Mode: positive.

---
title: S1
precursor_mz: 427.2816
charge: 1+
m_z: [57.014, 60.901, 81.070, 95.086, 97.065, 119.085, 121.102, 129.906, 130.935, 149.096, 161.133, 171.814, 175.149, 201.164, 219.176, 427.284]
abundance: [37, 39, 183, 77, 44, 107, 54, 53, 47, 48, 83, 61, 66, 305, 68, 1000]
annotation: [null, null, "C6H9+", "C7H11+", "C6H9O+", "C9H11+", "C9H13+", null, null, "C10H13O+", "C12H17+", null, "C13H19+", "C15H21+", null, "C25H40NaO4+ (precursor)"]
Annotation: methyl (3alpha)-3-hydroxy-12-oxocholan-24-oate, COC(=O)CCC(C)C1CCC2C3CCC4CC(O)CCC4(C)C3CC(=O)C12C or a close isomer (C25H40O4, [M+Na]+). Class: Steroids and steroid derivatives. Another ion of the same compound would help confirm this. Retention 6.4 min.

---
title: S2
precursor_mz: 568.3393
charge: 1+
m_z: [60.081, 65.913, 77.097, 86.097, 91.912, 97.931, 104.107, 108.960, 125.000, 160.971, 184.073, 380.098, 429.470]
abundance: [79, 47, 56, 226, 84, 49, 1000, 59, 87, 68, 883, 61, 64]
annotation: ["C3H10N+", null, null, "C5H12N+", null, null, "C5H14NO+", null, "C2H6O4P+", null, "C5H15NO4P+", null, null]
Annotation: Level 3: LPC 22:6 | C30H50NO7P | [M+H]+. Double-bond position and branching are not determined. Retention 6.0 min.

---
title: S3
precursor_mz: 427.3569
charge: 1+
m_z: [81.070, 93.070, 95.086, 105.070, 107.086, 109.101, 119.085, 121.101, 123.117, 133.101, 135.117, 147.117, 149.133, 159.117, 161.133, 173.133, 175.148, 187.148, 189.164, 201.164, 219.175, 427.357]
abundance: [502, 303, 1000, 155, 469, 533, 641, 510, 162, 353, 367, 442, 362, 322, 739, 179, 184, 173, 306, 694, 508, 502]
annotation: ["C6H9+", "C7H9+", "C7H11+", "C8H9+", "C8H11+", "C8H13+", "C9H11+", "C9H13+", "C9H15+", "C10H13+", "C10H15+", "C11H15+", "C11H17+", "C12H15+", "C12H17+", "C13H17+", "C13H19+", "C14H19+", "C14H21+", "C15H21+", "C15H23O+", "C29H47O2+ (precursor)"]
Annotation: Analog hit: a known compound | CC(=CCCC(C)C1CCC2(C)C3=CCC4C(C)(C)C(=O)CCC4(C)C3CCC12C)C(=O)O | [M+H]+ | delta -27.9949 | -CO. Ion C29H47O2+, neutral C29H46O2. Treat the relationship as a lead only. Retention 6.0 min.

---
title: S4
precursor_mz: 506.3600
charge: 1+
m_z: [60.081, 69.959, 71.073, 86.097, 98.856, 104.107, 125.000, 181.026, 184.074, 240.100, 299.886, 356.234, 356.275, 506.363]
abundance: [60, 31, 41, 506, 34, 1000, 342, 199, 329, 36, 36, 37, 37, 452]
annotation: ["C3H10N+", null, null, "C5H12N+", null, "C5H14NO+", "C2H6O4P+", "C5H10O5P+", "C5H15NO4P+", null, null, null, null, "C26H53NO6P+ (precursor)"]
Annotation: Ion C26H53NO6P+, likely [M+H]+ of C26H52NO6P; structure open. Class: Glycerophospholipids. Retention 6.6 min.

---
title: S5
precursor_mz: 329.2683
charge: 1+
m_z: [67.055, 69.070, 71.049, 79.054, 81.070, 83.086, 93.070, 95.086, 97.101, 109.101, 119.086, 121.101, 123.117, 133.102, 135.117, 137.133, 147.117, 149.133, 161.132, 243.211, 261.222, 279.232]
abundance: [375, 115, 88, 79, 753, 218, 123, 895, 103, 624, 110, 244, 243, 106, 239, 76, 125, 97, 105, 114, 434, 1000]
annotation: ["C5H7+", "C5H9+", "C4H7O+", "C6H7+", "C6H9+", "C6H11+", "C7H9+", "C7H11+", "C7H13+", "C8H13+", "C9H11+", "C9H13+", "C9H15+", "C10H13+ (loss of C9H24O4)", "C10H15+ (loss of C9H22O4)", "C10H17+ (loss of C9H20O4)", "C11H15+ (loss of C8H22O4)", "C11H17+ (loss of C8H20O4)", "C12H17+ (loss of C7H20O4)", "C18H27+ (loss of CH10O4)", "C18H29O+ (loss of CH8O3)", "C18H31O2+ (loss of CH6O2)"]
Annotation: Ion C19H37O4+, likely [M+H]+ of C19H36O4; structure open. Retention 6.2 min.

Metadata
Organism: Mus musculus
Instrument: Q Exactive
Study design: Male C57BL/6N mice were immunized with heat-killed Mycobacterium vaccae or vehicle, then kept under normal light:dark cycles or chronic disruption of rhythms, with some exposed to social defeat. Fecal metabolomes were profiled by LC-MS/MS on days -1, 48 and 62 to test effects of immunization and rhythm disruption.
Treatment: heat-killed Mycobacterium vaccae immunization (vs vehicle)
Material: feces
Method: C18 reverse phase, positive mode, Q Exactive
Strain: C57BL/6N
Setting: chronic disruption of rhythms
Latitude and longitude as deposited: 40.10 N, 107.25 W
Time: day -1
Social defeat: SD
Title: ONR Primary - Stool
